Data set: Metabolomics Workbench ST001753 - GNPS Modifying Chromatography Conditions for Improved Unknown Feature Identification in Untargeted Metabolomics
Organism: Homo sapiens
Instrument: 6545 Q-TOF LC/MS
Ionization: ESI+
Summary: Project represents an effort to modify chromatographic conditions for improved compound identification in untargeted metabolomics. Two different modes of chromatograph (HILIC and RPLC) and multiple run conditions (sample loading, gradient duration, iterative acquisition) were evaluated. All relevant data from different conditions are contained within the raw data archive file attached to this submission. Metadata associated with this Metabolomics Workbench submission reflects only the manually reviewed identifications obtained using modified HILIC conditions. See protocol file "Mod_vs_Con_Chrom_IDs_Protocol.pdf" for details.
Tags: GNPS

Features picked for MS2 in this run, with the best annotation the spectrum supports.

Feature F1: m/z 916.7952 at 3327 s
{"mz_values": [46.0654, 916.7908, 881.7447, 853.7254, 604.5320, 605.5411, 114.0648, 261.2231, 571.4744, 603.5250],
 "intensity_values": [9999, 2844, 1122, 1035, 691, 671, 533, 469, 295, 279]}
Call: Unassigned.

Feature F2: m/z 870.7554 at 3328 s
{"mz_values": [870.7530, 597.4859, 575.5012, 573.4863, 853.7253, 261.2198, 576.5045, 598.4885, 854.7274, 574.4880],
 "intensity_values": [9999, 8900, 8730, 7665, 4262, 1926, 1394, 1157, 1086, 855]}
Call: Lipid: TG 52:5 (C55H96O6, [M+NH4]+).
Assigned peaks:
  261.2198 = C18H29O+
  573.4863 = C37H65O4+
  575.5012 = C37H67O4+
  597.4859 = C39H65O4+
  853.7253 = C55H97O6+ (NH3 lost)
  870.7530 = C55H100NO6+ precursor

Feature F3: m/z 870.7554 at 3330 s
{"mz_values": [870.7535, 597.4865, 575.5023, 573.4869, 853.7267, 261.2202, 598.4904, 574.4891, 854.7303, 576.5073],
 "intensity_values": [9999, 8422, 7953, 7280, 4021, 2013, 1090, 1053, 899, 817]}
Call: triacylglycerol; TG 52:5; C55H96O6; [M+NH4]+. Sum composition; the individual chains are not resolved.
Assigned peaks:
  261.2202 = C18H29O+
  573.4869 = C37H65O4+
  575.5023 = C37H67O4+
  597.4865 = C39H65O4+
  853.7267 = C55H97O6+ (NH3 lost)
  870.7535 = C55H100NO6+ precursor

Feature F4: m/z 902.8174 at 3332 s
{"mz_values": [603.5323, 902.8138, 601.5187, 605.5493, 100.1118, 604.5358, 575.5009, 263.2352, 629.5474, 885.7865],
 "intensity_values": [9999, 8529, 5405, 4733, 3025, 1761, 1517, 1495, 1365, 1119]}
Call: Ion formula C57H108NO6+; adduct and structure open. Confidence 0.99.
Assigned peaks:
  263.2352 = C18H31O+
  575.5009 = C37H67O4+
  601.5187 = C39H69O4+
  603.5323 = C39H71O4+
  605.5493 = C39H73O4+
  629.5474 = C41H73O4+
  885.7865 = C57H105O6+ (NH3 lost)
  902.8138 = C57H108NO6+ precursor

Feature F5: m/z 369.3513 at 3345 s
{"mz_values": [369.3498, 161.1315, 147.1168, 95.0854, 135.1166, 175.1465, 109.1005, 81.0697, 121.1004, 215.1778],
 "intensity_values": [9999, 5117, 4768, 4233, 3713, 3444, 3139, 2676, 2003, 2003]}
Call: Ion formula C27H45+; adduct and structure open. Confidence 1.00.
Assigned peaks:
  81.0697 = C6H9+
  95.0854 = C7H11+
  109.1005 = C8H13+
  121.1004 = C9H13+
  135.1166 = C10H15+
  147.1168 = C11H15+
  161.1315 = C12H17+
  369.3498 = C27H45+ precursor

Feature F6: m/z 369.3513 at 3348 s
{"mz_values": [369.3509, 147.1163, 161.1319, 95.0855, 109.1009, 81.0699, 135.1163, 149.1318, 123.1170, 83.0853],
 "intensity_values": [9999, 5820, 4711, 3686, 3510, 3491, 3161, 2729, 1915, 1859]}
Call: Ion formula C27H45+; adduct and structure open. Likely class: Steroids and steroid derivatives. Confidence 1.00.
Assigned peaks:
  81.0699 = C6H9+
  83.0853 = C6H11+
  95.0855 = C7H11+
  109.1009 = C8H13+
  123.1170 = C9H15+
  135.1163 = C10H15+
  147.1163 = C11H15+
  149.1318 = C11H17+
  161.1319 = C12H17+
  369.3509 = C27H45+ precursor

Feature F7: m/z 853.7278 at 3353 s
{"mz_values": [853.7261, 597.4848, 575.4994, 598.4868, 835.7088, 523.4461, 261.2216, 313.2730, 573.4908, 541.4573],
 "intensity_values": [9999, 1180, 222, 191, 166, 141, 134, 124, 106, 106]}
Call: Not annotated.

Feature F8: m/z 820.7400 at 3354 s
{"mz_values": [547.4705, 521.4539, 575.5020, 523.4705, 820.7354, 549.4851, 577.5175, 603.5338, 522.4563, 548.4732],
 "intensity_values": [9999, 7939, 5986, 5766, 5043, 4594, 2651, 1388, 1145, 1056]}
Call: Level 3: TG 48:2 | C51H94O6 | [M+NH4]+.
Assigned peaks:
  521.4539 = C33H61O4+
  523.4705 = C33H63O4+
  547.4705 = C35H63O4+
  549.4851 = C35H65O4+
  575.5020 = C37H67O4+
  577.5175 = C37H69O4+
  603.5338 = C39H71O4+
  820.7354 = C51H98NO6+ precursor

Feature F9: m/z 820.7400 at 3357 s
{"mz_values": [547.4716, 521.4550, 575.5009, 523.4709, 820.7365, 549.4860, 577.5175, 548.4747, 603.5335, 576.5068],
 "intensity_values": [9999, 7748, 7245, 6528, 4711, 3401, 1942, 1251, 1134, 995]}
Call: [M+NH4]+ of TG 48:2, C51H94O6 (rule-based lipid annotation). Sum composition; the individual chains are not resolved.
Assigned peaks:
  521.4550 = C33H61O4+
  523.4709 = C33H63O4+
  547.4716 = C35H63O4+
  549.4860 = C35H65O4+
  575.5009 = C37H67O4+
  577.5175 = C37H69O4+
  603.5335 = C39H71O4+
  820.7365 = C51H98NO6+ precursor

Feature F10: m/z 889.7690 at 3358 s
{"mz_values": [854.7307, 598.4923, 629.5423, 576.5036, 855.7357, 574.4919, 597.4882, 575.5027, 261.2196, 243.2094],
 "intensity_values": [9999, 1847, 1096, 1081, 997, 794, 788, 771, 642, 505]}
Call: Not annotated.

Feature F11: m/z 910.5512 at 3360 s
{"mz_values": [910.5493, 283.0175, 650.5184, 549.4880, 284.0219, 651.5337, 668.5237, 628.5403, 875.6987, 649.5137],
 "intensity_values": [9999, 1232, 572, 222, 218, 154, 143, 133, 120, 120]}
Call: Unknown.

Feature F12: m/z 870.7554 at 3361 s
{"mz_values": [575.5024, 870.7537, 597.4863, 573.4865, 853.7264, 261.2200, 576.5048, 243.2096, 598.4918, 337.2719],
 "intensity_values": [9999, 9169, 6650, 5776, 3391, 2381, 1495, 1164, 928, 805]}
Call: [M+NH4]+ of TG 52:5, C55H96O6 (rule-based lipid annotation).
Assigned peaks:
  243.2096 = C18H27+
  261.2200 = C18H29O+
  337.2719 = C21H37O3+
  573.4865 = C37H65O4+
  575.5024 = C37H67O4+
  597.4863 = C39H65O4+
  853.7264 = C55H97O6+ (NH3 lost)
  870.7537 = C55H100NO6+ precursor

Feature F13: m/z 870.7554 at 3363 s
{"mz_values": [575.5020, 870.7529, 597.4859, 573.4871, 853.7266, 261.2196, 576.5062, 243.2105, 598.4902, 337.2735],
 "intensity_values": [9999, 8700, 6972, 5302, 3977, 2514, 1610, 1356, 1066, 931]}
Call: Lipid: TG 52:5 (C55H96O6, [M+NH4]+).
Assigned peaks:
  243.2105 = C18H27+
  261.2196 = C18H29O+
  337.2735 = C21H37O3+
  573.4871 = C37H65O4+
  575.5020 = C37H67O4+
  597.4859 = C39H65O4+
  853.7266 = C55H97O6+ (NH3 lost)
  870.7529 = C55H100NO6+ precursor

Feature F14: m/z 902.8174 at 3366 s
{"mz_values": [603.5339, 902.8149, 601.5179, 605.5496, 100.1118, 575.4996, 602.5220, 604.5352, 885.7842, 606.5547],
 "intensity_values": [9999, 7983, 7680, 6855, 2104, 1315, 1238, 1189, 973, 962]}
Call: Ion formula C57H108NO6+; adduct and structure open. Likely class: Glycerolipids. Confidence 0.99.
Assigned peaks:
  575.4996 = C37H67O4+
  601.5179 = C39H69O4+
  603.5339 = C39H71O4+
  605.5496 = C39H73O4+
  885.7842 = C57H105O6+ (NH3 lost)
  902.8149 = C57H108NO6+ precursor

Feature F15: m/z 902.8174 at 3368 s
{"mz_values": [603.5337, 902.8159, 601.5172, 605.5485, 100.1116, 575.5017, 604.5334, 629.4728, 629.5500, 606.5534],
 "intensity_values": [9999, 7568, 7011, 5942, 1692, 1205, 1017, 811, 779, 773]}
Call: Ion formula C57H108NO6+; adduct and structure open. Confidence 0.99.
Assigned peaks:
  575.5017 = C37H67O4+
  601.5172 = C39H69O4+
  603.5337 = C39H71O4+
  605.5485 = C39H73O4+
  629.5500 = C41H73O4+
  902.8159 = C57H108NO6+ precursor

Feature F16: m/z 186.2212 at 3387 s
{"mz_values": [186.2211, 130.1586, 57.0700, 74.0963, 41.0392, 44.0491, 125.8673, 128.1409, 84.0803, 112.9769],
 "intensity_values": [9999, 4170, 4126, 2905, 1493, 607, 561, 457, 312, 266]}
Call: Ion formula C12H28N+; adduct and structure open. Likely class: Organonitrogen compounds. Confidence 1.00.
Assigned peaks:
  41.0392 = C3H5+
  44.0491 = C2H6N+
  57.0700 = C4H9+
  74.0963 = C4H12N+
  130.1586 = C8H20N+ (C4H8 lost)
  186.2211 = C12H28N+ precursor

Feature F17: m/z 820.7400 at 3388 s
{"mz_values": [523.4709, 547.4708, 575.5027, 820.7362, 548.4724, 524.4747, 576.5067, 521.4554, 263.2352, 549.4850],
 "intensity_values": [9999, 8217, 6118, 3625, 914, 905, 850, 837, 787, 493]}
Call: Level 3: TG 48:2 | C51H94O6 | [M+NH4]+.
Assigned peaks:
  263.2352 = C18H31O+
  521.4554 = C33H61O4+
  523.4709 = C33H63O4+
  547.4708 = C35H63O4+
  549.4850 = C35H65O4+
  575.5027 = C37H67O4+
  820.7362 = C51H98NO6+ precursor

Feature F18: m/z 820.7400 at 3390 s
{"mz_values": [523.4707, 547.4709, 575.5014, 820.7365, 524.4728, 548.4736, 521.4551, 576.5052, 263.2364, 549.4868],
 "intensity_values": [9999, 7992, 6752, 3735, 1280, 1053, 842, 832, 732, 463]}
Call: [M+NH4]+ of TG 48:2, C51H94O6 (rule-based lipid annotation). Sum composition; the individual chains are not resolved.
Assigned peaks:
  263.2364 = C18H31O+
  521.4551 = C33H61O4+
  523.4707 = C33H63O4+
  547.4709 = C35H63O4+
  549.4868 = C35H65O4+
  575.5014 = C37H67O4+
  820.7365 = C51H98NO6+ precursor

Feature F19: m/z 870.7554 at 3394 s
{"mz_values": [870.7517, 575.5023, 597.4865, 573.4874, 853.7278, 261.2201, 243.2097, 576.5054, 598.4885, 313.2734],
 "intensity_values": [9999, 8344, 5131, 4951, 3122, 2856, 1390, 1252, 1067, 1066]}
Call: Level 3: TG 52:5 | C55H96O6 | [M+NH4]+.
Assigned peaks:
  243.2097 = C18H27+
  261.2201 = C18H29O+
  313.2734 = C19H37O3+
  573.4874 = C37H65O4+
  575.5023 = C37H67O4+
  597.4865 = C39H65O4+
  853.7278 = C55H97O6+ (NH3 lost)
  870.7517 = C55H100NO6+ precursor

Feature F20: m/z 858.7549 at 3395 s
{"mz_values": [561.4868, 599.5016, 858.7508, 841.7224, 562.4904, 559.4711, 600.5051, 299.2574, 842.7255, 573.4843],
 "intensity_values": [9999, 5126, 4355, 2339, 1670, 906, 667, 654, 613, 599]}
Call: [M+NH4]+ of TG 51:4, C54H96O6 (rule-based lipid annotation).
Assigned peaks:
  299.2574 = C18H35O3+
  559.4711 = C36H63O4+
  561.4868 = C36H65O4+
  573.4843 = C37H65O4+
  599.5016 = C39H67O4+
  841.7224 = C54H97O6+ (NH3 lost)
  858.7508 = C54H100NO6+ precursor

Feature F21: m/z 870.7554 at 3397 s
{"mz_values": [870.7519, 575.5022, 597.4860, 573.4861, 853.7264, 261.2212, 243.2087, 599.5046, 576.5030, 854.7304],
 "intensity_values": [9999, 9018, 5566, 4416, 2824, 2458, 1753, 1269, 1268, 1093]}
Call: triacylglycerol; TG 52:5; C55H96O6; [M+NH4]+. Only the total of carbons and double bonds is known.
Assigned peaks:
  261.2212 = C18H29O+
  573.4861 = C37H65O4+
  575.5022 = C37H67O4+
  597.4860 = C39H65O4+
  599.5046 = C39H67O4+
  853.7264 = C55H97O6+ (NH3 lost)
  870.7519 = C55H100NO6+ precursor

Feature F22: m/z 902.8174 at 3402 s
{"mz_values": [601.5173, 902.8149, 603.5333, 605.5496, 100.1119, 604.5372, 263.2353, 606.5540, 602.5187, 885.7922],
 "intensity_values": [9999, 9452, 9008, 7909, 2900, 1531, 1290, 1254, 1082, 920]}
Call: Ion formula C57H108NO6+; adduct and structure open. Confidence 0.99.
Assigned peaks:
  263.2353 = C18H31O+
  601.5173 = C39H69O4+
  603.5333 = C39H71O4+
  605.5496 = C39H73O4+
  885.7922 = C57H105O6+ (NH3 lost)
  902.8149 = C57H108NO6+ precursor

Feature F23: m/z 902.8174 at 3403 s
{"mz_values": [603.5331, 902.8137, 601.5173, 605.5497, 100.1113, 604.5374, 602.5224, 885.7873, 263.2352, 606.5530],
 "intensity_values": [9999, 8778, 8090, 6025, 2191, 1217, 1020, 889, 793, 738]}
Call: Ion formula C57H108NO6+; adduct and structure open. Confidence 0.99.
Assigned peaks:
  263.2352 = C18H31O+
  601.5173 = C39H69O4+
  603.5331 = C39H71O4+
  605.5497 = C39H73O4+
  885.7873 = C57H105O6+ (NH3 lost)
  902.8137 = C57H108NO6+ precursor

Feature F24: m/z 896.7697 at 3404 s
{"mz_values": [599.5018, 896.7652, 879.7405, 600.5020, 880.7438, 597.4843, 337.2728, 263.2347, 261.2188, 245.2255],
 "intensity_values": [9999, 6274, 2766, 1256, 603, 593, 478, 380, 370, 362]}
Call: [M+NH4]+ of TG 54:6, C57H98O6 (rule-based lipid annotation).
Assigned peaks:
  337.2728 = C21H37O3+
  597.4843 = C39H65O4+
  599.5018 = C39H67O4+
  879.7405 = C57H99O6+ (NH3 lost)
  896.7652 = C57H102NO6+ precursor

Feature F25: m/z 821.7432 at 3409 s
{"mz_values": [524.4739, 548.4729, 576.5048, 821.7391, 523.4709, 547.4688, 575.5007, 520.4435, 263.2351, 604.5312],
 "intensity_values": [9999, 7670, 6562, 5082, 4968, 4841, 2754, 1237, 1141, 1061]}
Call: Unknown.

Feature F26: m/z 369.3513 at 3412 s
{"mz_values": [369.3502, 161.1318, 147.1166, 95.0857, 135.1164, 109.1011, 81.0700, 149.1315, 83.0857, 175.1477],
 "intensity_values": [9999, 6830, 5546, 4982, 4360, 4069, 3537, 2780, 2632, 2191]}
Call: Ion formula C27H45+; adduct and structure open. Likely class: Steroids and steroid derivatives. Confidence 1.00.
Assigned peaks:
  81.0700 = C6H9+
  83.0857 = C6H11+
  95.0857 = C7H11+
  109.1011 = C8H13+
  135.1164 = C10H15+
  147.1166 = C11H15+
  149.1315 = C11H17+
  161.1318 = C12H17+
  175.1477 = C13H19+
  369.3502 = C27H45+ precursor

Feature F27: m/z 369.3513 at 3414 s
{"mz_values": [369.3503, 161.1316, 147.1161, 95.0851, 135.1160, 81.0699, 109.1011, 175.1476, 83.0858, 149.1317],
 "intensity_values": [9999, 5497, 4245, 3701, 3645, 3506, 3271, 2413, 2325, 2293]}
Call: Ion formula C27H45+; adduct and structure open. Confidence 1.00.
Assigned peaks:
  81.0699 = C6H9+
  83.0858 = C6H11+
  95.0851 = C7H11+
  109.1011 = C8H13+
  135.1160 = C10H15+
  147.1161 = C11H15+
  149.1317 = C11H17+
  161.1316 = C12H17+
  175.1476 = C13H19+
  369.3503 = C27H45+ precursor

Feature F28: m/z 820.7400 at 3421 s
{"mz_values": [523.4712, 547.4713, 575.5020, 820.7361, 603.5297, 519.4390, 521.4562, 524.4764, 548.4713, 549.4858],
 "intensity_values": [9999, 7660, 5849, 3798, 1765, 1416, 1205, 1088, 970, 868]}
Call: Lipid: TG 48:2 (C51H94O6, [M+NH4]+).
Assigned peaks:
  519.4390 = C33H59O4+
  521.4562 = C33H61O4+
  523.4712 = C33H63O4+
  547.4713 = C35H63O4+
  549.4858 = C35H65O4+
  575.5020 = C37H67O4+
  820.7361 = C51H98NO6+ precursor

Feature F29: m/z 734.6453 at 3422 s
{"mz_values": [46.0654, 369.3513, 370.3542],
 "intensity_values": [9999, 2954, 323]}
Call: No annotation.

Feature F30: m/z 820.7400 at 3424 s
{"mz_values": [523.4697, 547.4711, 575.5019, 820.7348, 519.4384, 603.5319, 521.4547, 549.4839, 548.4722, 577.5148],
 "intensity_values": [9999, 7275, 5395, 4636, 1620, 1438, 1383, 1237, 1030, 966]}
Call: Lipid: TG 48:2 (C51H94O6, [M+NH4]+).
Assigned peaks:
  519.4384 = C33H59O4+
  521.4547 = C33H61O4+
  523.4697 = C33H63O4+
  547.4711 = C35H63O4+
  549.4839 = C35H65O4+
  575.5019 = C37H67O4+
  603.5319 = C39H71O4+
  820.7348 = C51H98NO6+ precursor

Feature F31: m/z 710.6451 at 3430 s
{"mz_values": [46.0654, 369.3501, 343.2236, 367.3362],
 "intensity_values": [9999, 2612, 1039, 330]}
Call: Not annotated.

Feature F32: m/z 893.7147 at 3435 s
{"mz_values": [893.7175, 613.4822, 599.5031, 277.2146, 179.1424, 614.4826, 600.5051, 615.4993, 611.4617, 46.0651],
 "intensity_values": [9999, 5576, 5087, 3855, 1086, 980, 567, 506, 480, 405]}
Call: Unknown.

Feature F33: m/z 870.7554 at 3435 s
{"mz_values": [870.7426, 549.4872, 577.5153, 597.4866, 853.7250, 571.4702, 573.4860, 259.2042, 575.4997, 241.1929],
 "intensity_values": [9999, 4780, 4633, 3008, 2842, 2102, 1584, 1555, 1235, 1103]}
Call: Lipid: TG 52:5 (C55H96O6, [M+NH4]+). Sum composition; the individual chains are not resolved.
Assigned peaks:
  259.2042 = C18H27O+
  549.4872 = C35H65O4+
  571.4702 = C37H63O4+
  573.4860 = C37H65O4+
  575.4997 = C37H67O4+
  577.5153 = C37H69O4+
  597.4866 = C39H65O4+
  853.7250 = C55H97O6+ (NH3 lost)
  870.7426 = C55H100NO6+ precursor

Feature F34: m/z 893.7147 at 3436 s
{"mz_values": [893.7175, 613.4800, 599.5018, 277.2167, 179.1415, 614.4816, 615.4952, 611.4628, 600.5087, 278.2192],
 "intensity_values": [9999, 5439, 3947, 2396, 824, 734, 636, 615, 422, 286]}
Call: Unknown.

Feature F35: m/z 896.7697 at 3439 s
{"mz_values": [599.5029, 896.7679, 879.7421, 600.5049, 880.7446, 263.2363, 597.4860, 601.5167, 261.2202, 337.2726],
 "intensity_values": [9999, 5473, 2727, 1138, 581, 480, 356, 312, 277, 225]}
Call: [M+NH4]+ of TG 54:6, C57H98O6 (rule-based lipid annotation).
Assigned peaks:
  263.2363 = C18H31O+
  599.5029 = C39H67O4+
  879.7421 = C57H99O6+ (NH3 lost)
  896.7679 = C57H102NO6+ precursor

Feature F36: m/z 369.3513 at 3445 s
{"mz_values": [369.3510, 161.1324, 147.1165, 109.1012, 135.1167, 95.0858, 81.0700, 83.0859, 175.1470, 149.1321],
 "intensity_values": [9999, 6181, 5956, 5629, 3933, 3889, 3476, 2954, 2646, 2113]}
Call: Ion formula C27H45+; adduct and structure open. Confidence 1.00.
Assigned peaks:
  81.0700 = C6H9+
  83.0859 = C6H11+
  95.0858 = C7H11+
  109.1012 = C8H13+
  135.1167 = C10H15+
  147.1165 = C11H15+
  149.1321 = C11H17+
  161.1324 = C12H17+
  175.1470 = C13H19+
  369.3510 = C27H45+ precursor

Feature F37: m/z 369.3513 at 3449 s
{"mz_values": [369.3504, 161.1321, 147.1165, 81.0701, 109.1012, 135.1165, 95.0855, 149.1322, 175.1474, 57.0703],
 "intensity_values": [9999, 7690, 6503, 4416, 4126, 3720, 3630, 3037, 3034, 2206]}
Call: Ion formula C27H45+; adduct and structure open. Likely class: Steroids and steroid derivatives. Confidence 1.00.
Assigned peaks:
  57.0703 = C4H9+
  81.0701 = C6H9+
  95.0855 = C7H11+
  109.1012 = C8H13+
  135.1165 = C10H15+
  147.1165 = C11H15+
  149.1322 = C11H17+
  161.1321 = C12H17+
  175.1474 = C13H19+
  369.3504 = C27H45+ precursor

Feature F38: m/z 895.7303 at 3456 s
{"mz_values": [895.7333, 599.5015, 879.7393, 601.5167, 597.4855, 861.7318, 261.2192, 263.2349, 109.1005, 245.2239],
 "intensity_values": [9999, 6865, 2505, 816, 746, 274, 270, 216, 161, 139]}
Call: Unknown.
